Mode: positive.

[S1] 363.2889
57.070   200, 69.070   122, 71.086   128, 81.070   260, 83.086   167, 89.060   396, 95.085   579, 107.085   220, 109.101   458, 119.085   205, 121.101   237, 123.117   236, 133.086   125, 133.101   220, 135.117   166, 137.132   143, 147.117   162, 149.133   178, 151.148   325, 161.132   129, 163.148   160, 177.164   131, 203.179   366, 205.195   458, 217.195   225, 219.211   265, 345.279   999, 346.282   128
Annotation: Fragments: 345.279 C23H37O2+, 205.195 C15H25+, 109.101 C8H13+, 95.085 C7H11+. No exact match. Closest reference: ChenoDeoxyCholic acid, CC(CCC(=O)O)C1CCC2C3C(O)CC4CC(O)CCC4(C)C3CCC12C ([M+H-H2O]+ 375.2894), shifted by -12.0000 (-C). That gives C23H39O3+. The link is tentative. Retention 299 s.

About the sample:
Source given for the study: environmental samples
Mass spectrometer: Q Exactive
Preparation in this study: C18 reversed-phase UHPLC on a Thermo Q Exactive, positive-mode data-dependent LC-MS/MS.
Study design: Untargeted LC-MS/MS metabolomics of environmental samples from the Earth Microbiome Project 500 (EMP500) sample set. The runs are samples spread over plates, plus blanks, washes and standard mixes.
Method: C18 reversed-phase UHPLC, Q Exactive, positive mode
Project: EMP 500 Metabolomics
Accession: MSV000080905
